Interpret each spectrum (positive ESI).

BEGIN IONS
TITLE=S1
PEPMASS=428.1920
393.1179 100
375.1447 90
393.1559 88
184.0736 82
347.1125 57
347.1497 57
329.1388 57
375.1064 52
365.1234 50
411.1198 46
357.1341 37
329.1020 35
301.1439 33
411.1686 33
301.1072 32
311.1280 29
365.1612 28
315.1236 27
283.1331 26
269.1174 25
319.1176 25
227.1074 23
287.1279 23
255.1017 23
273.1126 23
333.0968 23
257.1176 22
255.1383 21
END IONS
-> No confident match or formula. It comes off at 243 s.

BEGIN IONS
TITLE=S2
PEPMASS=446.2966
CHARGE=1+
103.0755 100 C5H11O2+
89.0599 83 C4H9O2+
133.0861 58 C6H13O3+
147.1017 40 C7H15O3+
393.1605 19
365.1231 18
411.1755 17
429.2694 17 C19H41O10+ (NH3 lost)
177.1125 15 C8H17O4+
411.1175 14
393.1086 14
347.1497 13
375.1460 13
347.1123 11
383.1319 11
319.1178 10
365.1609 10
351.1077 8
329.1388 8
333.1339 8
301.1438 7
273.1128 7
173.0969 7 C12H13O+
305.1024 6
337.1287 6
333.0966 6
259.1336 6
151.0756 6 C9H11O2+
END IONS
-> Ion C19H44NO10+, likely [M+NH4]+ of C19H40O10; structure open. Likely class: Organooxygen compounds. Confidence 0.98. It comes off at 260 s.
Candidates for C19H40O10 [M+NH4]+, with the chance of each: 0.25 nonaethylene glycol monomethyl ether, COCCOCCOCCOCCOCCOCCOCCOCCOCCO; 0.75 other

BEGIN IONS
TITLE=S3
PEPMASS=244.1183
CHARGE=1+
212.0920 100 C10H14NO4+ (CH4O lost)
184.0971 49 C9H14NO3+ (C2H4O2 lost)
124.0759 11 C7H10NO+
156.1022 7 C8H14NO2+ (C3H4O3 lost)
152.0707 5 C8H10NO2+ (C3H8O3 lost)
177.0548 3
97.0650 2
244.1161 2 C11H18NO5+ precursor
109.0649 2
81.0702 2
141.0912 1
209.1175 1
113.0962 1
123.0803 1
141.0549 1
END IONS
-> Ion C11H18NO5+, likely [M+H]+ of C11H17NO5; structure open. Likely class: Carboxylic acids and derivatives. Confidence 0.97. It comes off at 282 s.

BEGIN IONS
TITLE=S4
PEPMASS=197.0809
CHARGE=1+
137.0599 100 C8H9O2+ (C2H4O2 lost)
151.0755 11 C9H11O2+ (CH2O2 lost)
109.0650 10 C7H9O+ (C3H4O3 lost)
81.0701 8 C6H9+
105.0701 6 C8H9+ (C2H4O4 lost)
179.1067 3
123.0806 3
133.0649 3
95.0857 2
79.0545 2
179.0708 2
91.0543 2
107.0857 2
133.1011 1
135.0804 1
161.0966 1
161.0601 1
135.1170 1
95.0492 1
END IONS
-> Ion C10H13O4+, likely [M+H]+ of C10H12O4; structure open. Confidence 0.92. It comes off at 255 s.

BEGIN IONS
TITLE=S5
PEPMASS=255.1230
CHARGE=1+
177.0913 100 C11H13O2+ (C2H6O3 lost)
205.0862 61 C12H13O3+ (CH6O2 lost)
159.0807 61 C11H11O+ (C2H8O4 lost)
223.0968 52 C12H15O4+ (CH4O lost)
191.1068 36
117.0700 33 C9H9+
131.0857 33 C10H11+
163.0756 31 C10H11O2+ (C3H8O3 lost)
161.0963 27
195.1018 20
187.0755 16 C12H11O2+ (CH8O3 lost)
237.1123 16 C13H17O4+ (H2O lost)
119.0857 15 C9H11+
149.0964 13 C10H13O+
135.0806 10 C9H11O+
209.1171 8
133.1013 8 C10H13+
105.0701 7 C8H9+
161.0603 7
219.1020 6
145.0650 6 C10H9O+
91.0543 6 C7H7+
107.0857 6 C8H11+
133.0651 5 C9H9O+
121.0650 5 C8H9O+
181.0862 5 C10H13O3+ (C3H6O2 lost)
93.0700 4 C7H9+
121.1013 4 C9H13+
END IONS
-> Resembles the [M+H]+ spectrum of a known compound (COC(=O)C1=CC(O)C23OOC1CC2(C)CCC3C(C)C, m/z 297.1697); the precursor differs by -C3H6. That gives C13H18O5 ([M+H]+). The formula is firmer than the structure. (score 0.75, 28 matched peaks). It comes off at 304 s.

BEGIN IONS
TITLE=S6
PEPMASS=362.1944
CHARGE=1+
89.0599 100 C4H9O2+
107.0260 80 C4H8ClO+
133.0861 72 C6H13O3+
151.0522 59 C6H12ClO2+
345.1715 59
327.1441 38
309.1334 38
362.1975 30 C14H33ClNO7+ precursor
281.1372 29
195.0794 27 C8H16ClO3+
344.1535 25
281.1057 24
163.0760 23 C10H11O2+
327.1072 23
263.1289 22
249.1129 22
299.1127 21
109.0651 20 C7H9O+
267.1223 20
253.1062 19
295.1180 17
267.0872 16
313.0920 16
235.0980 16
97.0649 16 C6H9O+
106.9495 16
85.0286 15 C4H5O2+
291.1234 15
END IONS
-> Composition C14H33ClNO7+; not identified further. Confidence 0.91. It comes off at 283 s.

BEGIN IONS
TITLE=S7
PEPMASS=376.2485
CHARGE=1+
376.2490 100 C22H34NO4+ precursor
164.1073 30 C10H14NO+
182.1179 14 C10H16NO2+
136.1123 4 C9H14N+
295.1180 1
341.1222 1
313.1277 1
81.0701 1
79.0545 1
323.1129 1
107.0859 1
END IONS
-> Composition C22H34NO4+; not identified further. Confidence 0.99. It comes off at 297 s.

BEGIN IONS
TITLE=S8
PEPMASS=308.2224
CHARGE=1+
308.2224 100 C18H30NO3+ precursor
290.2117 43 C18H28NO2+ (H2O lost)
262.2169 25 C17H28NO+ (CH2O2 lost)
272.2011 22 C18H26NO+ (2 H2O lost)
138.0915 11 C8H12NO+
261.1851 9 C17H25O2+ (CH5NO lost)
131.0858 5 C10H11+
150.0915 5 C9H12NO+
81.0701 5 C6H9+
91.0543 5 C7H7+
145.1012 4 C11H13+
93.0700 4 C7H9+
157.1016 4 C12H13+
159.1171 4 C12H15+
79.0545 4 C6H7+
119.0856 4 C9H11+
95.0856 3 C7H11+
171.1171 3
133.1013 3 C10H13+
105.0700 3 C8H9+
164.1070 3 C10H14NO+
187.1117 3
278.2118 3 C17H28NO2+ (CH2O lost)
95.0493 3 C6H7O+
152.1070 2 C9H14NO+
149.0961 2 C10H13O+
291.1239 2
107.0856 2 C8H11+
END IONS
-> Composition C18H30NO3+; not identified further. Confidence 0.98. It comes off at 308 s.

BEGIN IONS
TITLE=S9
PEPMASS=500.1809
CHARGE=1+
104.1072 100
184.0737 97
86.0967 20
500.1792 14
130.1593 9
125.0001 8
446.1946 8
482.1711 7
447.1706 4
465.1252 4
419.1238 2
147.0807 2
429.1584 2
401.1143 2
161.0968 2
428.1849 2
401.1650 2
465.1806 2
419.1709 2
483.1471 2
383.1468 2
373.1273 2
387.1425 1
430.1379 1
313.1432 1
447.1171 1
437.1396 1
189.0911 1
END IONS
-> Unassigned. It comes off at 266 s.

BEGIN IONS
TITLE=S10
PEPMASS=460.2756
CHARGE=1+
117.0548 100 C5H9O3+
89.0599 40 C4H9O2+
133.0861 27 C6H13O3+
184.0736 17 C9H12O4+•
161.0813 11 C7H13O4+
130.1593 11
177.1126 8 C8H17O4+
407.1284 7
443.2472 7
425.1411 7
379.1404 7
87.0442 6 C4H7O2+
361.1288 4
407.1743 3
389.1650 3
365.1233 3
397.1492 3
86.0967 3
347.1126 3
389.1175 3
343.1197 3
319.1192 3
315.1234 3
333.1341 3
460.2704 3 C19H42NO11+ precursor
343.1498 3
103.0391 2
301.1083 2
END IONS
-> Ion C19H42NO11+, likely [M+NH4]+ of C19H38O11; structure open. Likely class: Carboxylic acids and derivatives. Confidence 0.98. It comes off at 267 s.
Candidates for C19H38O11 [M+NH4]+, with the chance of each: 0.23 COC(=O)COCCOCCOCCOCCOCCOCCOCCOCCO; 0.07 O=C(O)CCOCCOCCOCCOCCOCCOCCOCCOCCO; 0.70 other

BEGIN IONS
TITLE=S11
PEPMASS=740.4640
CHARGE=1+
89.0599 100 C4H9O2+
133.0862 57 C6H13O3+
202.1804 24 C11H24NO2+
87.0443 18 C4H7O2+
177.1124 13 C8H17O4+
131.0704 5 C6H11O3+
175.0969 2
117.0915 2
142.1593 2
221.1386 2
203.1837 2
184.0730 1
723.4371 1
90.0551 1
113.0598 1
END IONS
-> Composition C32H70NO17+; not identified further. Likely class: Organooxygen compounds. Confidence 0.91. It comes off at 288 s.

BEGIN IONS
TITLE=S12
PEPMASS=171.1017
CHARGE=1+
83.0858 100 C6H11+ (C3H4O3 lost)
125.0963 28 C8H13O+ (CH2O2 lost)
107.0857 27 C8H11+ (CH2O2 + H2O lost)
100.1122 24
111.0806 14 C7H11O+ (C2H4O2 lost)
111.0442 13 C6H7O2+ (C3H8O lost)
142.1467 6
93.0701 6 C7H9+ (C2H6O3 lost)
153.0913 3
83.0494 3
171.1017 2 C9H15O3+ precursor
95.0493 2
113.1076 2
139.0392 2
97.0651 1
86.0966 1
81.0702 1
79.0546 1
END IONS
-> Composition C9H15O3+; not identified further. Likely class: Lactones. Confidence 1.00. It comes off at 259 s.

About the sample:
Source given for the study: Ocean Environmental Samples
MS platform: Q Exactive
Method: Q Exactive
Dataset: 220420 EcoHABMBARI0421 EnvMetabOrbi
Repository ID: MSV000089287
